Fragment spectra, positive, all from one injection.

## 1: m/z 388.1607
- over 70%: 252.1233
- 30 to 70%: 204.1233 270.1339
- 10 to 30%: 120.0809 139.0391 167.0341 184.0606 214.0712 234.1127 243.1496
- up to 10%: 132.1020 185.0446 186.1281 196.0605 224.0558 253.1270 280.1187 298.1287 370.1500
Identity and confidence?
Composition C17H26NO9+; not identified further. Likely class: Carboxylic acids and derivatives. Retention 3.6 min.
Peak formulas, by exact mass: 132.1020 C6H14NO2+; 139.0391 C7H7O3+; 167.0341 C8H7O4+; 184.0606 C8H10NO4+; 185.0446 C8H9O5+; 186.1281 C13H16N+; 196.0605 C9H10NO4+; 204.1233 C9H18NO4+; 214.0712 C9H12NO5+; 224.0558 C10H10NO5+; 234.1127 C13H16NO3+; 252.1233 C13H18NO4+; 270.1339 C13H20NO5+; 280.1187 C14H18NO5+; 298.1287 C14H20NO6+; 370.1500 C17H24NO8+

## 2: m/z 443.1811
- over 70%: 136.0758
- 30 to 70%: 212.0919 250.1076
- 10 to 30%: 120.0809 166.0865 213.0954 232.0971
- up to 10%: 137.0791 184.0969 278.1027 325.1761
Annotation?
Ion C23H27N2O7+, likely [M+H]+ of C23H26N2O7; structure open. Likely class: Carboxylic acids and derivatives. Retention 3.7 min.
Peak formulas, by exact mass: 136.0758 C8H10NO+; 166.0865 C9H12NO2+; 184.0969 C9H14NO3+; 212.0919 C10H14NO4+; 232.0971 C13H14NO3+; 250.1076 C13H16NO4+; 278.1027 C14H16NO5+

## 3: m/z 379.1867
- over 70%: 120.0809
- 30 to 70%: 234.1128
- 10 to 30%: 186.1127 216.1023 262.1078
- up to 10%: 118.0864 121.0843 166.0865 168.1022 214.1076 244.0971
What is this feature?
Ion C19H27N2O6+, likely [M+H]+ of C19H26N2O6; structure open. Likely class: Carboxylic acids and derivatives. Retention 3.8 min.
Peak formulas, by exact mass: 118.0864 C5H12NO2+; 166.0865 C9H12NO2+; 168.1022 C9H14NO2+; 186.1127 C9H16NO3+; 214.1076 C10H16NO4+; 216.1023 C13H14NO2+; 234.1128 C13H16NO3+; 244.0971 C14H14NO3+; 262.1078 C14H16NO4+

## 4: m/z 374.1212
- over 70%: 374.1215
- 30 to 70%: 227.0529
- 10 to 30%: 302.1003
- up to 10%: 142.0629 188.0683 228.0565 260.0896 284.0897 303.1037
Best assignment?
Ion C17H21NNaO7+, likely [M+Na]+ of C17H21NO7; structure open. Likely class: Carboxylic acids and derivatives. Retention 4.0 min.
Peak formulas, by exact mass: 142.0629 C8H9NNa+; 188.0683 C9H11NNaO2+; 227.0529 C8H12NaO6+; 260.0896 C12H15NNaO4+; 284.0897 C14H15NNaO4+; 302.1003 C14H17NNaO5+; 374.1215 precursor

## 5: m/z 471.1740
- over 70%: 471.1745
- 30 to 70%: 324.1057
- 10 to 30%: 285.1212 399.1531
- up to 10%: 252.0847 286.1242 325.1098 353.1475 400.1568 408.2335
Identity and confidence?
Ion C22H28N2NaO8+, likely [M+Na]+ of C22H28N2O8; structure open. Retention 4.0 min.
Peak formulas, by exact mass: 252.0847 C10H15NNaO5+; 285.1212 C14H18N2NaO3+; 324.1057 C13H19NNaO7+; 353.1475 C18H22N2NaO4+; 399.1531 C19H24N2NaO6+; 471.1745 precursor

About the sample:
Organism: Streptomyces sp. BK438
MS platform: Q Exactive
This injection: method: C18 reverse phase, positive mode, Q Exactive; extract: methanol-water (1:1); medium: R2A; material: culture supernatant; strain: Streptomyces sp. BK438
Study: Populus trees 153 microbial isolates
Accession: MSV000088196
